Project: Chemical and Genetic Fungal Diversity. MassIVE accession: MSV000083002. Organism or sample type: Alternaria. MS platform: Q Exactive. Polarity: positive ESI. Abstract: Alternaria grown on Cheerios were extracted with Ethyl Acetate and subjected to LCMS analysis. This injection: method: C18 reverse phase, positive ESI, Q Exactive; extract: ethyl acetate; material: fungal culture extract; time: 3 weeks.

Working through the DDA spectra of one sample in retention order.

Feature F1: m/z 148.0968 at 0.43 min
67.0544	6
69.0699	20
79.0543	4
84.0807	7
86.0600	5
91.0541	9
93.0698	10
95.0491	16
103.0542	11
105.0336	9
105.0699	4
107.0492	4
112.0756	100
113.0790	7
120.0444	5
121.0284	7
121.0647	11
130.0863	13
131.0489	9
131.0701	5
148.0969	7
Composition C6H14NO3+; not identified further.
Annotated peaks: m/z 67.0544 C5H7+ loss of CH7NO3; m/z 69.0699 C5H9+ loss of CH5NO3; m/z 84.0807 C5H10N+ loss of CH2O2 + H2O; m/z 86.0600 C4H8NO+ loss of C2H6O2; m/z 95.0491 C6H7O+ loss of 2 H2O + NH3; m/z 112.0756 C6H10NO+ loss of 2 H2O; m/z 130.0863 C6H12NO2+ loss of H2O; m/z 131.0701 C6H11O3+ loss of NH3; m/z 148.0969 precursor

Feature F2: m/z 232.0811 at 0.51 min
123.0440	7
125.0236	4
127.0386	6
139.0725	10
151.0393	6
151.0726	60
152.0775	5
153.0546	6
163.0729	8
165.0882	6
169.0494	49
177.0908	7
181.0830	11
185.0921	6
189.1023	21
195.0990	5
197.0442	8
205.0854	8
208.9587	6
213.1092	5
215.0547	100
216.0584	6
Ion C9H14NO6+, likely [M+NH4]+ of C9H10O6; structure open.
Annotated peaks: m/z 123.0440 C7H7O2+ loss of C2H7NO4; m/z 125.0236 C6H5O3+ loss of C3H9NO3; m/z 127.0386 C6H7O3+ loss of C3H7NO3; m/z 151.0393 C8H7O3+ loss of CH7NO3; m/z 153.0546 C8H9O3+ loss of CH5NO3; m/z 169.0494 C8H9O4+ loss of CH5NO2; m/z 197.0442 C9H9O5+ loss of H2O + NH3; m/z 215.0547 C9H11O6+ loss of NH3

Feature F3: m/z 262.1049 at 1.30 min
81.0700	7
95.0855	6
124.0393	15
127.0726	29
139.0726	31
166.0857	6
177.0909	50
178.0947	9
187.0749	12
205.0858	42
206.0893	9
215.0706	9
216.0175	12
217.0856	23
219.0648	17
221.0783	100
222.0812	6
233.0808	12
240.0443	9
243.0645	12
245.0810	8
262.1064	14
Composition C12H17NNaO4+; not identified further. Another ion of the same compound would help confirm this.
Annotated peaks: m/z 81.0700 C6H9+ loss of C6H8NNaO4; m/z 95.0855 C7H11+ loss of C5H6NNaO4; m/z 124.0393 C6H6NO2+ loss of C6H11NaO2; m/z 127.0726 C5H12NaO2+ loss of C7H5NO2; m/z 139.0726 C6H12NaO2+ loss of C6H5NO2; m/z 166.0857 C9H12NO2+ loss of C3H5NaO2; m/z 177.0909 C11H13O2+ loss of CH4NNaO2; m/z 187.0749 C12H11O2+ loss of H6NNaO2; m/z 205.0858 C12H13O3+ loss of H4NNaO; m/z 221.0783 C10H14NaO4+ loss of C2H3N; m/z 262.1064 precursor

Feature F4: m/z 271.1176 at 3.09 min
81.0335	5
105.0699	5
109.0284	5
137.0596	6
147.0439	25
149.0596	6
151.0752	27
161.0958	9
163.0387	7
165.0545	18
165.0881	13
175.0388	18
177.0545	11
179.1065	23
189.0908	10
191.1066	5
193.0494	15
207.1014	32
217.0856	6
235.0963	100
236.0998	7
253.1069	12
Ion C13H19O6+, likely [M+H]+ of C13H18O6; structure open.
Annotated peaks: m/z 81.0335 C5H5O+ loss of C8H14O5; m/z 105.0699 C8H9+ loss of C5H10O6; m/z 109.0284 C6H5O2+ loss of C7H14O4; m/z 137.0596 C8H9O2+ loss of C5H10O4; m/z 147.0439 C9H7O2+ loss of C4H12O4; m/z 149.0596 C9H9O2+ loss of C4H10O4; m/z 151.0752 C9H11O2+ loss of C4H8O4; m/z 161.0958 C11H13O+ loss of C2H6O5; m/z 165.0545 C9H9O3+ loss of C4H10O3; m/z 175.0388 C10H7O3+ loss of C3H12O3; m/z 177.0545 C10H9O3+ loss of C3H10O3; m/z 179.1065 C11H15O2+ loss of C2H4O4; m/z 189.0908 C12H13O2+ loss of CH6O4; m/z 191.1066 C12H15O2+ loss of CH4O4; m/z 193.0494 C10H9O4+ loss of C3H10O2; m/z 207.1014 C12H15O3+ loss of CH2O2 + H2O; m/z 217.0856 C13H13O3+ loss of 3 H2O; m/z 235.0963 C13H15O4+ loss of 2 H2O; m/z 253.1069 C13H17O5+ loss of H2O

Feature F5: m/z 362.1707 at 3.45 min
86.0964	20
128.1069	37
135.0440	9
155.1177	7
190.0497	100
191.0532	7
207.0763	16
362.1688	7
Best ion formula, uncertain: C18H24N3O5+.
Annotated peaks: m/z 86.0964 C5H12N+; m/z 128.1069 C7H14NO+; m/z 135.0440 C8H7O2+; m/z 155.1177 C8H15N2O+; m/z 190.0497 C10H8NO3+ loss of C8H16N2O2; m/z 207.0763 C10H11N2O3+ loss of C8H13NO2; m/z 362.1688 precursor

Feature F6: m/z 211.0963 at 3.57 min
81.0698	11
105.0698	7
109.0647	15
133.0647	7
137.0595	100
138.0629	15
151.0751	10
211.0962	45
Composition C11H15O4+; not identified further.
Annotated peaks: m/z 81.0698 C6H9+ loss of C5H6O4; m/z 105.0698 C8H9+ loss of C3H6O4; m/z 109.0647 C7H9O+ loss of C4H6O3; m/z 133.0647 C9H9O+ loss of C2H6O3; m/z 137.0595 C8H9O2+ loss of C3H6O2; m/z 151.0751 C9H11O2+ loss of C2H4O2; m/z 211.0962 precursor

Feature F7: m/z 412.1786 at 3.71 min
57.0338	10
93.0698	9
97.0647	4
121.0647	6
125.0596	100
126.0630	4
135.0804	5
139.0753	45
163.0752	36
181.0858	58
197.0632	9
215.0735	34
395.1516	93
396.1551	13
Ion C20H30NO6S+, likely [M+NH4]+ of C20H26O6S; structure open.
Annotated peaks: m/z 57.0338 C3H5O+; m/z 93.0698 C7H9+; m/z 97.0647 C6H9O+; m/z 121.0647 C8H9O+; m/z 125.0596 C7H9O2+; m/z 135.0804 C9H11O+; m/z 139.0753 C8H11O2+; m/z 163.0752 C10H11O2+; m/z 181.0858 C10H13O3+; m/z 197.0632 C10H13O2S+; m/z 215.0735 C10H15O3S+ loss of C10H15NO3; m/z 395.1516 C20H27O6S+ loss of NH3

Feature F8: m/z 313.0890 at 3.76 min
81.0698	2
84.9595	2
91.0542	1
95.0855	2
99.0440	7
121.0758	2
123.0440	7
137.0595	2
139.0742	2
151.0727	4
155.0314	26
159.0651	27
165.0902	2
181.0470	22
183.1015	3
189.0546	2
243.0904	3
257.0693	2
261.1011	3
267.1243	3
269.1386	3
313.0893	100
Ion C12H18NaO8+, likely [M+Na]+ of C12H18O8; structure open.
Annotated peaks: m/z 81.0698 C6H9+; m/z 91.0542 C7H7+; m/z 95.0855 C7H11+; m/z 99.0440 C5H7O2+; m/z 123.0440 C7H7O2+ loss of C5H11NaO6; m/z 137.0595 C8H9O2+ loss of C4H9NaO6; m/z 151.0727 C7H12NaO2+ loss of C5H6O6; m/z 155.0314 C5H8NaO4+ loss of C7H10O4; m/z 159.0651 C7H11O4+ loss of C5H7NaO4; m/z 165.0902 C10H13O2+ loss of C2H5NaO6; m/z 181.0470 C7H10NaO4+ loss of C5H8O4; m/z 183.1015 C10H15O3+ loss of C2H3NaO5; m/z 189.0546 C11H9O3+ loss of CH9NaO5; m/z 313.0893 precursor

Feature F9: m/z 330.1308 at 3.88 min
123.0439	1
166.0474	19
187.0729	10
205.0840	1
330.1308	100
Ion C16H21NNaO5+, likely [M+Na]+ of C16H21NO5; structure open.
Annotated peaks: m/z 123.0439 C7H7O2+; m/z 166.0474 C6H9NNaO3+ loss of C10H12O2; m/z 187.0729 C10H12NaO2+ loss of C6H9NO3; m/z 205.0840 C10H14NaO3+ loss of C6H7NO2; m/z 330.1308 precursor

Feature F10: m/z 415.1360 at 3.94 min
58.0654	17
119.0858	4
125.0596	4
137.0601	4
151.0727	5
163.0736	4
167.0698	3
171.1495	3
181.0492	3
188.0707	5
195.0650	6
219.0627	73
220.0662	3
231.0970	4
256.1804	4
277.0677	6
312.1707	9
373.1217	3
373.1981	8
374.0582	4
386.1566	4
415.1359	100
Composition C20H24NaO8+; not identified further.
Annotated peaks: m/z 119.0858 C9H11+; m/z 125.0596 C7H9O2+; m/z 137.0601 C8H9O2+; m/z 151.0727 C7H12NaO2+; m/z 163.0736 C8H12NaO2+; m/z 167.0698 C9H11O3+; m/z 181.0492 C9H9O4+; m/z 195.0650 C10H11O4+; m/z 219.0627 C10H12NaO4+ loss of C10H12O4; m/z 277.0677 C12H14NaO6+ loss of C8H10O2; m/z 415.1359 precursor

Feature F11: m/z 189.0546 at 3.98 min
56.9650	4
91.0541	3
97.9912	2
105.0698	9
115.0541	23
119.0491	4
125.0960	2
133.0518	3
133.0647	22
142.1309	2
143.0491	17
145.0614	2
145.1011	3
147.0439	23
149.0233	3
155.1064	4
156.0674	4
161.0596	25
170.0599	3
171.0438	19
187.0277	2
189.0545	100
Composition C11H9O3+; not identified further.
Annotated peaks: m/z 91.0541 C7H7+ loss of C4H2O3; m/z 105.0698 C8H9+ loss of C3O3; m/z 115.0541 C9H7+ loss of C2H2O3; m/z 119.0491 C8H7O+ loss of C3H2O2; m/z 133.0647 C9H9O+ loss of C2O2; m/z 143.0491 C10H7O+ loss of CH2O2; m/z 147.0439 C9H7O2+ loss of C2H2O; m/z 149.0233 C8H5O3+ loss of C3H4; m/z 161.0596 C10H9O2+ loss of CO; m/z 171.0438 C11H7O2+ loss of H2O; m/z 189.0545 precursor

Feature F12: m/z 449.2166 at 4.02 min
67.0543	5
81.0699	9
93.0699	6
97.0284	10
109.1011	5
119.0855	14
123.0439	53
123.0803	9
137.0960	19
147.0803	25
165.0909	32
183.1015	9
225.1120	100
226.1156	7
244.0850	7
Composition C24H33O8+; not identified further.
Annotated peaks: m/z 67.0543 C5H7+; m/z 81.0699 C6H9+; m/z 93.0699 C7H9+; m/z 97.0284 C5H5O2+; m/z 109.1011 C8H13+; m/z 119.0855 C9H11+; m/z 123.0439 C7H7O2+; m/z 123.0803 C8H11O+; m/z 137.0960 C9H13O+; m/z 147.0803 C10H11O+; m/z 165.0909 C10H13O2+; m/z 183.1015 C10H15O3+; m/z 225.1120 C12H17O4+

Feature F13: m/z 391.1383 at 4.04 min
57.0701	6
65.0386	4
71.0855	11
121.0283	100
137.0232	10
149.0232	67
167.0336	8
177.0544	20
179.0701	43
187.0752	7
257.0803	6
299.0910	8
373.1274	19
Ion C20H23O8+, likely [M+H]+ of C20H22O8; structure open.
Annotated peaks: m/z 57.0701 C4H9+; m/z 65.0386 C5H5+; m/z 71.0855 C5H11+; m/z 121.0283 C7H5O2+; m/z 137.0232 C7H5O3+; m/z 149.0232 C8H5O3+; m/z 167.0336 C8H7O4+; m/z 177.0544 C10H9O3+; m/z 179.0701 C10H11O3+; m/z 187.0752 C12H11O2+; m/z 257.0803 C15H13O4+ loss of C5H10O4; m/z 299.0910 C17H15O5+ loss of C3H8O3; m/z 373.1274 C20H21O7+ loss of H2O

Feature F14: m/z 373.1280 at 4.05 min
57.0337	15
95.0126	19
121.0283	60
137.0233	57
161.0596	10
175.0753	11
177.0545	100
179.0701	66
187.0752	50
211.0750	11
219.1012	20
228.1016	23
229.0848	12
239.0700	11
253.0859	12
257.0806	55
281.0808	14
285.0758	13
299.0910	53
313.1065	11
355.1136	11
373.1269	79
Best ion formula, uncertain: C20H21O7+.
Annotated peaks: m/z 57.0337 C3H5O+; m/z 95.0126 C5H3O2+; m/z 121.0283 C7H5O2+; m/z 137.0233 C7H5O3+; m/z 161.0596 C10H9O2+; m/z 175.0753 C11H11O2+ loss of C9H10O5; m/z 177.0545 C10H9O3+ loss of C10H12O4; m/z 179.0701 C10H11O3+ loss of C10H10O4; m/z 187.0752 C12H11O2+ loss of C8H10O5; m/z 211.0750 C14H11O2+ loss of C6H10O5; m/z 219.1012 C13H15O3+ loss of C7H6O4; m/z 229.0848 C14H13O3+ loss of C6H8O4; m/z 239.0700 C15H11O3+ loss of C5H10O4; m/z 253.0859 C16H13O3+ loss of C4H8O4; m/z 257.0806 C15H13O4+ loss of C5H8O3; m/z 281.0808 C17H13O4+ loss of C3H8O3; m/z 285.0758 C16H13O5+ loss of C4H8O2; m/z 299.0910 C17H15O5+ loss of C3H6O2; m/z 313.1065 C18H17O5+ loss of C2H4O2; m/z 373.1269 precursor

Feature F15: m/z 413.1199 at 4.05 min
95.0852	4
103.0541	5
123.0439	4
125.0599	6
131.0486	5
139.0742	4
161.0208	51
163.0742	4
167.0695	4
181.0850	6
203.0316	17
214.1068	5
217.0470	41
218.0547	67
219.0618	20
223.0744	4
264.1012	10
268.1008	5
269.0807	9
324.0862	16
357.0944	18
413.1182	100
Composition C20H22NaO8+; not identified further.
Annotated peaks: m/z 95.0852 C7H11+; m/z 103.0541 C8H7+; m/z 123.0439 C7H7O2+; m/z 125.0599 C7H9O2+; m/z 131.0486 C9H7O+; m/z 161.0208 C7H6NaO3+; m/z 167.0695 C9H11O3+; m/z 181.0850 C10H13O3+; m/z 203.0316 C9H8NaO4+; m/z 217.0470 C10H10NaO4+ loss of C10H12O4; m/z 218.0547 C10H11NaO4+•; m/z 219.0618 C10H12NaO4+ loss of C10H10O4; m/z 223.0744 C15H11O2+ loss of C5H11NaO6; m/z 269.0807 C16H13O4+ loss of C4H9NaO4; m/z 357.0944 C17H18NaO7+ loss of C3H4O; m/z 413.1182 precursor

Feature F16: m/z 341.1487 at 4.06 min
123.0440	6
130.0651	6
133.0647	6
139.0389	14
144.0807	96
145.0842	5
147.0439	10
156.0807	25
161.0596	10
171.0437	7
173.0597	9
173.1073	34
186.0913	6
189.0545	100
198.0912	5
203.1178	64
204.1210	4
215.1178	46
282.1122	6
Ion C19H21N2O4+, likely [M+H]+ of C19H20N2O4; structure open. Likely class: Indoles and derivatives.
Annotated peaks: m/z 123.0440 C7H7O2+; m/z 130.0651 C9H8N+; m/z 133.0647 C9H9O+; m/z 139.0389 C7H7O3+; m/z 144.0807 C10H10N+ loss of C9H11NO4; m/z 147.0439 C9H7O2+ loss of C10H14N2O2; m/z 156.0807 C11H10N+ loss of C8H11NO4; m/z 161.0596 C10H9O2+ loss of C9H12N2O2; m/z 171.0437 C11H7O2+ loss of C8H14N2O2; m/z 173.0597 C11H9O2+ loss of C8H12N2O2; m/z 173.1073 C11H13N2+ loss of C8H8O4; m/z 186.0913 C12H12NO+ loss of C7H9NO3; m/z 189.0545 C11H9O3+ loss of C8H12N2O; m/z 198.0912 C13H12NO+ loss of C6H9NO3; m/z 203.1178 C12H15N2O+ loss of C7H6O3; m/z 215.1178 C13H15N2O+ loss of C6H6O3; m/z 282.1122 C17H16NO3+ loss of C2H5NO

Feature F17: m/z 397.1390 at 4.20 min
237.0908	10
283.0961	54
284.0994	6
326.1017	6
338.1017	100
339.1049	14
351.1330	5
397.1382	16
Best ion formula, uncertain: C21H21N2O6+.
Annotated peaks: m/z 237.0908 C16H13O2+ loss of C5H8N2O4; m/z 283.0961 C17H15O4+ loss of C4H6N2O2; m/z 326.1017 C18H16NO5+ loss of C3H5NO; m/z 338.1017 C19H16NO5+ loss of C2H5NO; m/z 351.1330 C20H19N2O4+ loss of CH2O2; m/z 397.1382 precursor

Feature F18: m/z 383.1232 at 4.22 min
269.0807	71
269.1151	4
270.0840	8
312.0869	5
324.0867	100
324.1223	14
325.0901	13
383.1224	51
Best ion formula, uncertain: C20H19N2O6+. Another ion of the same compound would help confirm this.
Annotated peaks: m/z 269.0807 C16H13O4+ loss of C4H6N2O2; m/z 312.0869 C17H14NO5+ loss of C3H5NO; m/z 324.0867 C18H14NO5+ loss of C2H5NO; m/z 324.1223 C19H18NO4+ loss of CHNO2; m/z 383.1224 precursor

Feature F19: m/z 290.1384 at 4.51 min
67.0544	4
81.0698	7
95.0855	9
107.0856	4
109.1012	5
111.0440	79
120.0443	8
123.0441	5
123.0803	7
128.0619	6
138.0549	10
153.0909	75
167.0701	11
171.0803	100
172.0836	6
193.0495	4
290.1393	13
Ion C16H20NO4+, likely [M+H]+ of C16H19NO4; structure open.
Annotated peaks: m/z 67.0544 C5H7+; m/z 81.0698 C6H9+; m/z 95.0855 C7H11+ loss of C9H9NO4; m/z 107.0856 C8H11+ loss of C8H9NO4; m/z 109.1012 C8H13+ loss of C8H7NO4; m/z 111.0440 C6H7O2+ loss of C10H13NO2; m/z 120.0443 C7H6NO+ loss of C9H14O3; m/z 123.0441 C7H7O2+ loss of C9H13NO2; m/z 123.0803 C8H11O+ loss of C8H9NO3; m/z 138.0549 C7H8NO2+ loss of C9H12O2; m/z 153.0909 C9H13O2+ loss of C7H7NO2; m/z 167.0701 C9H11O3+ loss of C7H9NO; m/z 171.0803 C12H11O+ loss of C4H9NO3; m/z 193.0495 C10H9O4+ loss of C6H11N; m/z 290.1393 precursor

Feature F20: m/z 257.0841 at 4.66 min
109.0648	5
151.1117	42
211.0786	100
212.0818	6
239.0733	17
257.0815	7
Ion C12H17O4S+, likely [M+H]+ of C12H16O4S; structure open.
Annotated peaks: m/z 109.0648 C7H9O+ loss of C5H8O3S; m/z 151.1117 C10H15O+ loss of C2H2O3S; m/z 211.0786 C11H15O2S+ loss of CH2O2; m/z 239.0733 C12H15O3S+ loss of H2O; m/z 257.0815 precursor

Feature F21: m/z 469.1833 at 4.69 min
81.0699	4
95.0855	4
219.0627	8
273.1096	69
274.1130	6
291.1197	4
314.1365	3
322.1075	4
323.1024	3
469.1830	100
Ion C24H30NaO8+, likely [M+Na]+ of C24H30O8; structure open.
Annotated peaks: m/z 81.0699 C6H9+; m/z 95.0855 C7H11+; m/z 219.0627 C10H12NaO4+; m/z 273.1096 C14H18NaO4+ loss of C10H12O4; m/z 291.1197 C14H20NaO5+ loss of C10H10O3; m/z 469.1830 precursor

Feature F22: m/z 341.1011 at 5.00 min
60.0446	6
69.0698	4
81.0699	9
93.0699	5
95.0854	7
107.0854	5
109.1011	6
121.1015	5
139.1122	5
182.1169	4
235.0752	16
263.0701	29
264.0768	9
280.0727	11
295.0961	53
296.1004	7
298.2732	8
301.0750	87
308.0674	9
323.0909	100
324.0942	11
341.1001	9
Ion C19H17O6+, likely [M+H]+ of C19H16O6; structure open.
Annotated peaks: m/z 69.0698 C5H9+; m/z 81.0699 C6H9+; m/z 93.0699 C7H9+; m/z 95.0854 C7H11+; m/z 107.0854 C8H11+; m/z 235.0752 C16H11O2+ loss of C3H6O4; m/z 263.0701 C17H11O3+ loss of C2H6O3; m/z 280.0727 C17H12O4+•; m/z 295.0961 C18H15O4+ loss of CH2O2; m/z 323.0909 C19H15O5+ loss of H2O; m/z 341.1001 precursor

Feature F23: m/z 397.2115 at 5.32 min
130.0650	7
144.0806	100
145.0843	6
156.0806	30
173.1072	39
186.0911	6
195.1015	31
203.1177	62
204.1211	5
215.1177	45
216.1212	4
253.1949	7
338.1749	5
Ion C23H29N2O4+, likely [M+H]+ of C23H28N2O4; structure open.
Annotated peaks: m/z 130.0650 C9H8N+; m/z 144.0806 C10H10N+; m/z 156.0806 C11H10N+; m/z 173.1072 C11H13N2+; m/z 186.0911 C12H12NO+; m/z 195.1015 C11H15O3+; m/z 203.1177 C12H15N2O+ loss of C11H14O3; m/z 215.1177 C13H15N2O+ loss of C10H14O3; m/z 253.1949 C19H25+ loss of C4H4N2O4; m/z 338.1749 C21H24NO3+ loss of C2H5NO

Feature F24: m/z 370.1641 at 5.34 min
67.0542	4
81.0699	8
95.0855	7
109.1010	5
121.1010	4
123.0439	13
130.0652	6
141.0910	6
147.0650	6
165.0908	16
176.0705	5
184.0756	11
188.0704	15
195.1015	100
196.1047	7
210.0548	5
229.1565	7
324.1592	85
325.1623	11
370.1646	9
Ion C21H24NO5+, likely [M+H]+ of C21H23NO5; structure open.
Annotated peaks: m/z 67.0542 C5H7+; m/z 81.0699 C6H9+; m/z 95.0855 C7H11+; m/z 109.1010 C8H13+; m/z 121.1010 C9H13+; m/z 123.0439 C7H7O2+; m/z 130.0652 C9H8N+; m/z 141.0910 C8H13O2+; m/z 147.0650 C6H11O4+; m/z 165.0908 C10H13O2+; m/z 176.0705 C10H10NO2+ loss of C11H14O3; m/z 184.0756 C12H10NO+ loss of C9H14O4; m/z 188.0704 C11H10NO2+ loss of C10H14O3; m/z 195.1015 C11H15O3+ loss of C10H9NO2; m/z 210.0548 C13H8NO2+ loss of C8H16O3; m/z 324.1592 C20H22NO3+ loss of CH2O2; m/z 370.1646 precursor

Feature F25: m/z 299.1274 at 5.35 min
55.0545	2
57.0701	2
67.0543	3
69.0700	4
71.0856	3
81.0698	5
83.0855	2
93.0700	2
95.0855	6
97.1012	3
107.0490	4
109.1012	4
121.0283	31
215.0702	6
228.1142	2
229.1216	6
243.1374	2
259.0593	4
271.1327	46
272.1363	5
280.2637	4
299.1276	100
Composition C18H19O4+; not identified further.
Annotated peaks: m/z 55.0545 C4H7+; m/z 57.0701 C4H9+; m/z 67.0543 C5H7+; m/z 69.0700 C5H9+; m/z 71.0856 C5H11+; m/z 81.0698 C6H9+; m/z 83.0855 C6H11+; m/z 93.0700 C7H9+; m/z 95.0855 C7H11+; m/z 97.1012 C7H13+; m/z 107.0490 C7H7O+ loss of C11H12O3; m/z 109.1012 C8H13+ loss of C10H6O4; m/z 121.0283 C7H5O2+ loss of C11H14O2; m/z 215.0702 C13H11O3+ loss of C5H8O; m/z 229.1216 C15H17O2+ loss of C3H2O2; m/z 243.1374 C16H19O2+ loss of C2O2; m/z 271.1327 C17H19O3+ loss of CO; m/z 299.1276 precursor
